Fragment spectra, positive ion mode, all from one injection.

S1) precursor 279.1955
strong (>30%): 279.194 [C17H27O3+ (precursor)] 261.179 243.173 [C17H23O+] 225.163 [C17H21+] 149.134 149.094 145.102 [C11H13+] 139.117 135.117 [C10H15+] 133.100 129.054 [C6H9O3+] 125.064 121.103 119.085 [C9H11+] 107.085 [C8H11+] 93.071 81.070 [C6H9+]
medium (5-30%): 185.116 160.119 111.117 [C8H15+] 105.070 [C8H9+] 99.044 [C5H7O2+]
ID: Ion formula C17H27O3+; adduct and structure open. Observed at 9.3 min.

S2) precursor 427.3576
strong (>30%): 409.345 [C29H45O+] 173.097
medium (5-30%): 427.362 411.357 410.349 407.325 269.190 [C19H25O+] 267.178 231.210 [C17H27+] 163.154 161.134 145.101 [C11H13+] 137.133 [C10H17+] 137.059 [C8H9O2+] 123.116 [C9H15+] 121.101 [C9H13+] 109.102 107.085 [C8H11+] 95.084 83.085 [C6H11+] 81.069 [C6H9+] 79.052
ID: Ion formula C29H47O2+; adduct and structure open. Observed at 8.5 min.
Chance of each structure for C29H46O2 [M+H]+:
  CC(C)=CCCC(C)C1CCC2C3=C(CCC21C)C1(C)CCC(O)C(C)(C=O)C1CC3, p=0.20
  zymosterol intermediate 1c, CC(=O)C1C(O)CCC2(C)C3=C(CCC12)C1CCC(C(C)CCC=C(C)C)C1(C)CC3, p=0.03
  not listed, p=0.77

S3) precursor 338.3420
strong (>30%): 338.343 [C22H44NO+ (precursor)]
medium (5-30%): 322.320 321.316 303.306 254.252 212.201 [C13H26NO+] 149.134 135.116 [C10H15+] 128.107 [C7H14NO+] 125.131 123.116 [C9H15+] 121.101 [C9H13+] 114.092 [C6H12NO+] 111.116 [C8H15+] 109.101 [C8H13+] 107.086 [C8H11+] 100.075 [C5H10NO+] 97.101 [C7H13+] 97.064 [C6H9O+] 95.086 [C7H11+] 83.085 [C6H11+] 81.069 [C6H9+]
ID: Likely formula C22H43NO ([M+H]+, ion C22H44NO+). Class: Fatty Acyls. Observed at 8.1 min.

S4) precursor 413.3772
strong (>30%): 413.376 [C29H49O+ (precursor)] 395.367 [C29H47+]
medium (5-30%): 411.333 397.373 396.374 [C29H48+•] 227.180 213.163 [C16H21+] 175.139 173.134 159.116 [C12H15+] 157.099 149.134 135.115 130.078 121.099 117.067 109.097 107.085 [C8H11+] 105.072 95.085 [C7H11+] 93.069 [C7H9+] 81.068
ID: Ion formula C29H49O+; adduct and structure open. Observed at 7.5 min.

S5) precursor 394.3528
strong (>30%): 195.122 [C8H19O5+] 133.086 89.059
medium (5-30%): 377.326 [C21H45O5+] 196.124 177.112 151.098 113.133 [C8H17+] 107.071 85.100 [C6H13+]
weak (<5%): 392.251 378.336 375.325 334.300 259.234 183.216 163.110 128.159 127.149 121.104 99.114 90.063
ID: Likely formula C21H44O5 ([M+NH4]+, ion C21H48NO5+). Observed at 6.4 min.
Chance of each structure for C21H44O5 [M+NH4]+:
  2-[2-[2-(2-tridecoxyethoxy)ethoxy]ethoxy]ethanol, CCCCCCCCCCCCCOCCOCCOCCOCCO, p=0.30
  2-[2-[2-[2-(11-methyldodecoxy)ethoxy]ethoxy]ethoxy]ethanol, CC(C)CCCCCCCCCCOCCOCCOCCOCCO, p=0.05
  not listed, p=0.65

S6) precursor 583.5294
strong (>30%): 283.264 265.253 [C18H33O+] 247.244
medium (5-30%): 581.365 529.506 411.361 284.270 266.254 163.146 157.122 [C9H17O2+] 153.128 [C10H17O+] 139.111 [C9H15O+] 135.116 [C10H15+] 123.116 [C9H15+] 117.089 111.116 [C8H15+] 109.102 [C8H13+] 108.087 99.116 [C7H15+] 97.102 [C7H13+] 83.084 81.069 [C6H9+]
ID: Likely formula C36H70O5 ([M+H]+, ion C36H71O5+). Class: Fatty Acyls. Observed at 9.4 min.
Chance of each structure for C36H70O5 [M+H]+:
  12-(12-hydroxyoctadecanoyloxy)octadecanoic acid, CCCCCCC(O)CCCCCCCCCCC(=O)OC(CCCCCC)CCCCCCCCCCC(=O)O, p=0.13
  12-(7-hydroxyoctadecanoyloxy)octadecanoic acid, CCCCCCCCCCCC(O)CCCCCC(=O)OC(CCCCCC)CCCCCCCCCCC(=O)O, p=0.06
  not listed, p=0.81

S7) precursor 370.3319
strong (>30%): 132.102 [C6H14NO2+] 86.096 [C5H12N+]
medium (5-30%): 336.159 332.298 331.308 325.344 324.313 269.985 266.078 251.062 231.846 184.982 173.122 168.011 145.947 126.106 125.096 [C8H13O+] 99.040 95.087 89.061 85.101 [C6H13+] 80.946
ID: Ion formula C22H44NO3+; adduct and structure open. Observed at 7.2 min.

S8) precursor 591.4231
strong (>30%): 589.431 412.366 411.361 [C29H47O+]
medium (5-30%): 429.370 413.377 [C29H49O+] 393.347 159.116 [C12H15+] 157.101 [C12H13+] 81.070 [C6H9+]
weak (<5%): 411.287 289.233 189.165 183.119 171.116 155.083 150.133 147.078 145.096 135.117 121.101 [C9H13+] 107.047 82.072
ID: Likely formula C35H58O7 ([M+H]+, ion C35H59O7+). Observed at 6.7 min.
Chance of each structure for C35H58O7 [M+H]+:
  CCC(CCC(C)C1CCC2C3C(=O)C=C4CC(OC5OC(CO)C(O)C(O)C5O)CCC4(C)C3CCC12C)C(C)C, p=0.47
  not listed, p=0.53

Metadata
Species: Homo sapiens
Acquired on: maXis
Sample metadata: treatment: antibiotic use within <1 month; material: stool; clinical group: born by C-section; extract: 90% EtOH
Dataset: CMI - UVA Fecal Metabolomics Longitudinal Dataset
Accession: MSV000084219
